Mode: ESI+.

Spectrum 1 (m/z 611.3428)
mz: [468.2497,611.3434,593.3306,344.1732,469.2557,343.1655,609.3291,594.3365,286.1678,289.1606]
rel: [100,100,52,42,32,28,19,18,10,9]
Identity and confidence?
Fragment formulas: 593.3306 C33H45N4O6+, 343.1655 C19H23N2O4+. Likely formula C33H46N4O7 ([M+H]+, ion C33H47N4O7+). Class: Tetrapyrroles and derivatives. Estimated probability 0.94. tR 214 s.
Candidates for C33H46N4O7 [M+H]+, with the chance of each: CCC1C(C=C2NC(Cc3[nH]c(CC4NC(=O)C(C(C)O)=C4C)c(C)c3CCC(=O)O)=C(CCC(=O)O)C2C)NC(=O)C1C: 0.06; CC=C1C(O)NC(Cc2[nH]c(C=c3[nH]c(=C(O)C4NC(=O)C(C)C4CC)c(C)c3CCC(=O)O)c(CCC(=O)O)c2C)C1C: 0.06; other: 0.88

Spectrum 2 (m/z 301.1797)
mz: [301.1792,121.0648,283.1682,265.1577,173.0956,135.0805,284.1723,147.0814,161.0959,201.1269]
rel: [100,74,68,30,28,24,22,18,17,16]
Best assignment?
Assigned ions: 283.1682 C19H23O2+, 265.1577 C19H21O+, 173.0956 C12H13O+, 161.0959 C11H13O+, 135.0805 C9H11O+, 121.0648 C8H9O+. The ion is C19H25O3+. Class: Steroids and steroid derivatives. Estimated probability 1.00. tR 214 s.

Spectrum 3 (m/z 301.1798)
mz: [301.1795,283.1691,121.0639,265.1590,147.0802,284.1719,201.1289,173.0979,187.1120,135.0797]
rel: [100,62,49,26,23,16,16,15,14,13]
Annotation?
Peaks explained: 283.1691 C19H23O2+, 265.1590 C19H21O+, 121.0639 C8H9O+. Likely formula C19H24O3 ([M+H]+, ion C19H25O3+). Class: Steroids and steroid derivatives. Estimated probability 0.98. tR 215 s.
Candidates for C19H24O3 [M+H]+, with the chance of each: CC12C=CC(=O)C=C1CCC1C2C(O)CC2(C)C(=O)CCC12: 0.15; CC12C=CC(=O)CC1=CC(O)C1C2CCC2(C)C(=O)CCC12: 0.04; CC12C=CC(=O)C=C1CCC1C2CC(O)C2(C)C(=O)CCC12: 0.03; 14-Hydroxyandrosta-1,4-diene-3,17-dione, CC12C=CC(=O)C=C1CCC1C2CCC2(C)C(=O)CCC12O: 0.03; other: 0.75

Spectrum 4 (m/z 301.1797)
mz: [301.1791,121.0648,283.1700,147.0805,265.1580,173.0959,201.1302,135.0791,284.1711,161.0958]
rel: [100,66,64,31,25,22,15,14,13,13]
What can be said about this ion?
Fragments: 265.1580 C19H21O+, 173.0959 C12H13O+, 161.0958 C11H13O+, 147.0805 C10H11O+, 121.0648 C8H9O+. Likely formula C19H24O3 ([M+H]+, ion C19H25O3+). Class: Steroids and steroid derivatives. Estimated probability 0.98. tR 216 s.
Candidates for C19H24O3 [M+H]+, with the chance of each: CC12C=CC(=O)C=C1CCC1C2C(O)CC2(C)C(=O)CCC12: 0.15; CC12C=CC(=O)CC1=CC(O)C1C2CCC2(C)C(=O)CCC12: 0.04; CC12C=CC(=O)C=C1CCC1C2CC(O)C2(C)C(=O)CCC12: 0.03; 14-Hydroxyandrosta-1,4-diene-3,17-dione, CC12C=CC(=O)C=C1CCC1C2CCC2(C)C(=O)CCC12O: 0.03; other: 0.75

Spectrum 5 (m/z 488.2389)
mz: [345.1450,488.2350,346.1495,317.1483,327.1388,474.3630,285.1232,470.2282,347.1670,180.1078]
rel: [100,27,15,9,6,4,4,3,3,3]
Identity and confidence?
Fragment formulas: 345.1450 C18H21N2O5+, 327.1388 C23H19O2+, 317.1483 C17H21N2O4+. The ion is C25H34N3O7+. Estimated probability 0.96. tR 216 s.

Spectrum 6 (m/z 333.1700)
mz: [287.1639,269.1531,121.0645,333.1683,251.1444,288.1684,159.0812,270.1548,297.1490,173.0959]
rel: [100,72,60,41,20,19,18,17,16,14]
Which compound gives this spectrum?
Fragment formulas: 297.1490 C19H21O3+, 287.1639 C18H23O3+, 269.1531 C18H21O2+, 121.0645 C8H9O+. Likely formula C19H24O5 ([M+H]+, ion C19H25O5+). Estimated probability 0.99. tR 218 s.

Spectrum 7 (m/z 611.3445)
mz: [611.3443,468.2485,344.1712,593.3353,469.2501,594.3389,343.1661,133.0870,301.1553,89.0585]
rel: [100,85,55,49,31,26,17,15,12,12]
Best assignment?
Fragments: 468.2485 C26H34N3O5+, 344.1712 C16H26NO7+, 301.1553 C17H21N2O3+. Likely formula C33H46N4O7 ([M+H]+, ion C33H47N4O7+). Class: Tetrapyrroles and derivatives. Estimated probability 0.91. tR 218 s.

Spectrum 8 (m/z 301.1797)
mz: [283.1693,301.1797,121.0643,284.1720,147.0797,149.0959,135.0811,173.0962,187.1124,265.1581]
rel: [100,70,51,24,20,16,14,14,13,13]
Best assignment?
Fragment formulas: 283.1693 C19H23O2+, 149.0959 C10H13O+, 147.0797 C10H11O+, 121.0643 C8H9O+. The ion is C19H25O3+. Class: Steroids and steroid derivatives. Estimated probability 1.00. tR 220 s.

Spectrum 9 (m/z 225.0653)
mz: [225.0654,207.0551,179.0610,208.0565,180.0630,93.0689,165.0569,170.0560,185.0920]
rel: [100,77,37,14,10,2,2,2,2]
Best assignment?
Losses: H2O (water) to 207.0551, CH2O2 (formic acid (or H2O + CO)) to 179.0610. Neutral formula C13H8N2O2 ([M+H]+); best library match phenazine-1-carboxylic acid, SMILES O=C(O)c1cccc2nc3ccccc3nc12. Compound class: Organoheterocyclic compounds / Diazanaphthalenes. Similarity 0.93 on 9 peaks. tR 235 s.

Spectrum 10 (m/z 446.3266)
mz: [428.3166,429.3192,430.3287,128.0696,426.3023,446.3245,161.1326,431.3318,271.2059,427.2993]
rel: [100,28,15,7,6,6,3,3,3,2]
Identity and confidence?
Assigned ions: 428.3166 C27H42NO3+, 128.0696 C6H10NO2+. The ion is C27H44NO4+. Estimated probability 1.00. tR 236 s.

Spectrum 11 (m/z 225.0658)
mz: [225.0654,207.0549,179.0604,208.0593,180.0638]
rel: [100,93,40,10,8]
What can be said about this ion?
Fragments: 207.0549 C13H7N2O+, 179.0604 C12H7N2+. Best structure, with high confidence: phenazine-1-carboxylic acid, O=C(O)c1cccc2nc3ccccc3nc12 (C13H8N2O2, [M+H]+). Estimated probability 0.95. tR 236 s.
Candidates for C13H8N2O2 [M+H]+, with the chance of each: phenazine-1-carboxylic acid, O=C(O)c1cccc2nc3ccccc3nc12: 0.95; other: 0.05

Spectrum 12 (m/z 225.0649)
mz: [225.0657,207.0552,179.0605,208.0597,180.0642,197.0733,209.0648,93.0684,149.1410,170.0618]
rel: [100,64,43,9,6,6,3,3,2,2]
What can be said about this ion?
Fragment formulas: 207.0552 C13H7N2O+, 179.0605 C12H7N2+. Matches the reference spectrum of phenazine-1-carboxylic acid. Formula C13H8N2O2, ion [M+H]+, structure O=C(O)c1cccc2nc3ccccc3nc12. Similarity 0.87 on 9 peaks. tR 237 s.

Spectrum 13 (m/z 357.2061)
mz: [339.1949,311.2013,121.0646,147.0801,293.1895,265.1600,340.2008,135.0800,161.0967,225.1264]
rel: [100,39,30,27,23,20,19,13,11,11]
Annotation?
Main product ions: 339.1949 C22H27O3+, 311.2013 C21H27O2+, 121.0646 C8H9O+. The ion is C22H29O4+. Class: Steroids and steroid derivatives. Estimated probability 1.00. tR 245 s.

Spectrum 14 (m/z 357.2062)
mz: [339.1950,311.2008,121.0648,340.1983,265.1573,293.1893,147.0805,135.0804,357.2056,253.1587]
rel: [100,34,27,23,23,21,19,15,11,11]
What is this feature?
Main product ions: 339.1950 C22H27O3+, 311.2008 C21H27O2+, 121.0648 C8H9O+. The ion is C22H29O4+. Class: Steroids and steroid derivatives. Estimated probability 1.00. tR 246 s.

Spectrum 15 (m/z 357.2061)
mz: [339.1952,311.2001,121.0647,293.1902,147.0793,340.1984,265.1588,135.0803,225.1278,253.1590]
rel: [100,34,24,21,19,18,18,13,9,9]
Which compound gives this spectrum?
Fragment formulas: 339.1952 C22H27O3+, 311.2001 C21H27O2+, 121.0647 C8H9O+. The ion is C22H29O4+. Class: Steroids and steroid derivatives. Estimated probability 1.00. tR 247 s.

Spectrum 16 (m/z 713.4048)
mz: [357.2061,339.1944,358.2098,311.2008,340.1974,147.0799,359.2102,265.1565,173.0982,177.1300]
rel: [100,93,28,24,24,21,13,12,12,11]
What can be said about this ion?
Peaks explained: 357.2061 C22H29O4+, 339.1944 C22H27O3+, 311.2008 C21H27O2+, 147.0799 C10H11O+. The ion is C44H57O8+. Class: Steroids and steroid derivatives. Estimated probability 0.94. tR 247 s.

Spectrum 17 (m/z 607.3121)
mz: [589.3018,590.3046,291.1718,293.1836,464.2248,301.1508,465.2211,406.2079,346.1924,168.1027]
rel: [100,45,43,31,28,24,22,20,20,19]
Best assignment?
Likely formula C33H42N4O7 ([M+H]+, ion C33H43N4O7+). Class: Tetrapyrroles and derivatives. Estimated probability 0.93. tR 252 s.

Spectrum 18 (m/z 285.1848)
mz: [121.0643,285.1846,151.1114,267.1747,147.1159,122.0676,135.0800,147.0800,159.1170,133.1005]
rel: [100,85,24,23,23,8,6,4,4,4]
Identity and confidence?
Losses: H2O (water) to 267.1747. [M+H]+ of Androsta-1,4-Dien-3,17-Dione (C19H24O2); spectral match. CC12C=CC(=O)C=C1CCC1C2CCC2(C)C(=O)CCC12. tR 266 s.

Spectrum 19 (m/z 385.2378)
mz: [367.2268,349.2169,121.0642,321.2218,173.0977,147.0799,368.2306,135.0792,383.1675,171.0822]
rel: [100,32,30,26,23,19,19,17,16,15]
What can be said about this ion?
Main product ions: 367.2268 C24H31O3+, 349.2169 C24H29O2+, 121.0642 C8H9O+. The ion is C24H33O4+. Estimated probability 1.00. tR 274 s.

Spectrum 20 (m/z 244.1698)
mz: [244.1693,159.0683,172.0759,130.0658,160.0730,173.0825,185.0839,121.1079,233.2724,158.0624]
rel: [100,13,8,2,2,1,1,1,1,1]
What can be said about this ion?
Fragments: 172.0759 C11H10NO+, 130.0658 C9H8N+. Best structure, with high confidence: HHQ, CCCCCCCc1cc(=O)c2ccccc2[nH]1 (C16H21NO, [M+H]+). Class: Quinolines and derivatives. Estimated probability 0.99. tR 274 s.
Candidates for C16H21NO [M+H]+, with the chance of each: HHQ, CCCCCCCc1cc(=O)c2ccccc2[nH]1: 0.99; other: 0.01

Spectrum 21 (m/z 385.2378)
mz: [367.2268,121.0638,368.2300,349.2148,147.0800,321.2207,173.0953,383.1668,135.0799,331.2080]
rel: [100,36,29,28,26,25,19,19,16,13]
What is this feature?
Peaks explained: 367.2268 C24H31O3+, 349.2148 C24H29O2+, 321.2207 C23H29O+, 173.0953 C12H13O+, 147.0800 C10H11O+, 121.0638 C8H9O+. Likely formula C24H32O4 ([M+H]+, ion C24H33O4+). Estimated probability 0.95. tR 275 s.
Candidates for C24H32O4 [M+H]+, with the chance of each: CC(CCC(=O)O)C1CCC2C3CCC4=CC(=O)C=CC4(C)C3CC(=O)C12C: 0.29; CC12C=CC(=O)C=C1CCC1C2CCC2(C)C1C1CCC1C2(O)CCC(=O)O: 0.07; other: 0.64

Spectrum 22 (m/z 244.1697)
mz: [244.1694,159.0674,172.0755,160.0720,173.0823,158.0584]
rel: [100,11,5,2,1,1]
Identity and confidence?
Best structure, with high confidence: HHQ, CCCCCCCc1cc(=O)c2ccccc2[nH]1 (C16H21NO, [M+H]+). Estimated probability 1.00. tR 276 s.
Candidates for C16H21NO [M+H]+, with the chance of each: HHQ, CCCCCCCc1cc(=O)c2ccccc2[nH]1: 1.00; other: 0.00

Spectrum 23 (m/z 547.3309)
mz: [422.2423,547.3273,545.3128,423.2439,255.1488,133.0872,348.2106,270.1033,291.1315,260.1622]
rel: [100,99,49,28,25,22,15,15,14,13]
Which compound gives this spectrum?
Not annotated. tR 282 s.

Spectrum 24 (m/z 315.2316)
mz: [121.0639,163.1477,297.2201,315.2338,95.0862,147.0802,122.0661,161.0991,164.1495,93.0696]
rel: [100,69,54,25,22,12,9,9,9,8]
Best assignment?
Fragments: 297.2201 C21H29O+, 163.1477 C12H19+, 121.0639 C8H9O+, 95.0862 C7H11+. Likely formula C21H30O2 ([M+H]+, ion C21H31O2+). Class: Steroids and steroid derivatives. Estimated probability 0.93. tR 292 s.
Candidates for C21H30O2 [M+H]+, with the chance of each: CC(O)C1CCC2C3CCC4=CC(=O)C=CC4(C)C3CCC12C (in silico): 0.11; CCC1(O)CCC2C3CCC4=CC(=O)C=CC4(C)C3CCC21C: 0.06; other: 0.83

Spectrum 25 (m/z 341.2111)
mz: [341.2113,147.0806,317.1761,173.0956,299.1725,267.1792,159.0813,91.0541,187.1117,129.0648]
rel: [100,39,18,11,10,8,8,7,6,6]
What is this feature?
Fragment formulas: 173.0956 C12H13O+, 147.0806 C10H11O+, 91.0541 C7H7+. The ion is C22H29O3+. Estimated probability 0.98. tR 295 s.
Candidates for C22H28O3 [M+H]+, with the chance of each: COc1ccc2c(c1)CCC1C2CCC2(C)C1CCC21CCC(=O)O1: 0.11; C=CC(=O)C1(O)CCC2C3CCc4cc(OC)ccc4C3CCC21C: 0.07; other: 0.82

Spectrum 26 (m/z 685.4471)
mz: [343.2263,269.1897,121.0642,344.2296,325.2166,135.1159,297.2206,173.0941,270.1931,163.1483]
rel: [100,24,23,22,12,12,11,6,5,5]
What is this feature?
Fragment formulas: 343.2263 C22H31O3+, 325.2166 C22H29O2+, 297.2206 C21H29O+, 269.1897 C19H25O+, 135.1159 C10H15+, 121.0642 C8H9O+. The ion is C44H61O6+. Class: Steroids and steroid derivatives. Estimated probability 0.93. tR 300 s.

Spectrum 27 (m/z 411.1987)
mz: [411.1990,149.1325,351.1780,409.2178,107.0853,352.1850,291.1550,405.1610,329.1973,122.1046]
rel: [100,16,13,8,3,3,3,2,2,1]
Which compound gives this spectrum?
Peaks explained: 351.1780 C17H28NaO6+, 149.1325 C11H17+, 107.0853 C8H11+. Likely formula C19H32O8 ([M+Na]+, ion C19H32NaO8+). Class: Carboxylic acids and derivatives. Estimated probability 0.94. tR 313 s.

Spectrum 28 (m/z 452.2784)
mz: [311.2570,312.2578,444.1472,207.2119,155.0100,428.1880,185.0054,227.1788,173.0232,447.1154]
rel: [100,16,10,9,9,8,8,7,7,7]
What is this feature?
Fragment formulas: 311.2570 C19H35O3+, 227.1788 C17H23+, 155.0100 C3H8O5P+. [M+H]+ of LPE 16:1, C21H42NO7P (rule-based lipid annotation). The chain is known only by its carbons and double bonds. tR 320 s.

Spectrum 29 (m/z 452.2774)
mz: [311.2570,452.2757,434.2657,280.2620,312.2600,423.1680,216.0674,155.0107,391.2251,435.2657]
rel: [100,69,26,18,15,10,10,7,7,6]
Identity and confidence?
Peaks explained: 434.2657 C21H41NO6P+, 391.2251 C19H36O6P+, 311.2570 C19H35O3+, 280.2620 C18H34NO+, 155.0107 C3H8O5P+. [M+H]+ of LPE 16:1, C21H42NO7P (rule-based lipid annotation). tR 324 s.

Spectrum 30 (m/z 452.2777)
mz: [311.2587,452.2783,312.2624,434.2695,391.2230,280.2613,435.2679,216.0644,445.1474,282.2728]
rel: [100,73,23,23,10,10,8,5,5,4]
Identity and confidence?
Fragments: 391.2230 C19H36O6P+, 311.2587 C19H35O3+. Lipid: LPE 16:1 (C21H42NO7P, [M+H]+). tR 325 s.

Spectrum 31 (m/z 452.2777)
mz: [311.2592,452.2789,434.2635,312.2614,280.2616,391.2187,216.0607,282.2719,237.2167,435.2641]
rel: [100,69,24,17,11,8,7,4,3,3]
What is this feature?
Level 3: LPE 16:1 | C21H42NO7P | [M+H]+. tR 325 s.

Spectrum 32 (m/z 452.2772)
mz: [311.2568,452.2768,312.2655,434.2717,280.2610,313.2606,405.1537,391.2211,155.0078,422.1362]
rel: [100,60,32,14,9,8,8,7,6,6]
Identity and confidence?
Level 3: LPE 16:1 | C21H42NO7P | [M+H]+. tR 326 s.

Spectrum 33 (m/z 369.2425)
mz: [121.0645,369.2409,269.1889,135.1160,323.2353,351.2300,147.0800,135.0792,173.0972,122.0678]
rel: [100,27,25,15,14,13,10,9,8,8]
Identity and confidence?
Fragments: 269.1889 C19H25O+, 135.1160 C10H15+, 121.0645 C8H9O+. The ion is C24H33O3+. Class: Steroids and steroid derivatives. Estimated probability 1.00. tR 330 s.

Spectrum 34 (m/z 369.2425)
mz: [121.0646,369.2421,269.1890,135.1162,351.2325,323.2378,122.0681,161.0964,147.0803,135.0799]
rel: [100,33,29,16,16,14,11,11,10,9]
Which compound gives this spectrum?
Assigned ions: 269.1890 C19H25O+, 121.0646 C8H9O+. The ion is C24H33O3+. Class: Steroids and steroid derivatives. Estimated probability 1.00. tR 331 s.

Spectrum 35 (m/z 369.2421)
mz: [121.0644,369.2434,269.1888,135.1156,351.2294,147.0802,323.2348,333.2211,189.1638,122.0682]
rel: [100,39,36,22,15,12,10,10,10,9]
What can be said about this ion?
Main product ions: 333.2211 C24H29O+, 269.1888 C19H25O+, 189.1638 C14H21+, 147.0802 C10H11O+, 121.0644 C8H9O+. Likely formula C24H32O3 ([M+H]+, ion C24H33O3+). Class: Steroids and steroid derivatives. Estimated probability 0.97. tR 332 s.
Candidates for C24H32O3 [M+H]+, with the chance of each: CC(C=CC(=O)O)C1CCC2C3CCC4=CC(=O)C=CC4(C)C3CCC12C: 0.47; other: 0.53

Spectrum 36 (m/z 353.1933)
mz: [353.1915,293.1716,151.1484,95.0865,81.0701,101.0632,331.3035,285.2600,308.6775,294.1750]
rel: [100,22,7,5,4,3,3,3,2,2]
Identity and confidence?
Fragment formulas: 293.1716 C15H26NaO4+, 151.1484 C11H19+. The ion is C17H30NaO6+. Estimated probability 0.91. tR 335 s.

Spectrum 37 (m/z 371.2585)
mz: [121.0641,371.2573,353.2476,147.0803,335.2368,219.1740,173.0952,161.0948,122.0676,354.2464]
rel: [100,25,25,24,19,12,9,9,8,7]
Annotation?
The ion is C24H35O3+. Class: Steroids and steroid derivatives. Estimated probability 1.00. tR 336 s.

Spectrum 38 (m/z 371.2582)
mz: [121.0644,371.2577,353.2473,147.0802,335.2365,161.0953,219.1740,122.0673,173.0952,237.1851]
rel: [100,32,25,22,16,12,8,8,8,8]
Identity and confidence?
Assigned ions: 353.2473 C24H33O2+, 335.2365 C24H31O+, 147.0802 C10H11O+, 121.0644 C8H9O+. The ion is C24H35O3+. Class: Steroids and steroid derivatives. Estimated probability 1.00. tR 337 s.

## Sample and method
Source: Homo sapiens
Mass spectrometer: maXis impact HD
Study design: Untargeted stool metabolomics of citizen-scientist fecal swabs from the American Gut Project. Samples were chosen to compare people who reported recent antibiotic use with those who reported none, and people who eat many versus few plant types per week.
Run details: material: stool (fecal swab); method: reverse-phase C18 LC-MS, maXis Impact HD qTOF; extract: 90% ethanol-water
Title: American Gut Phase 1 - Metabolomics
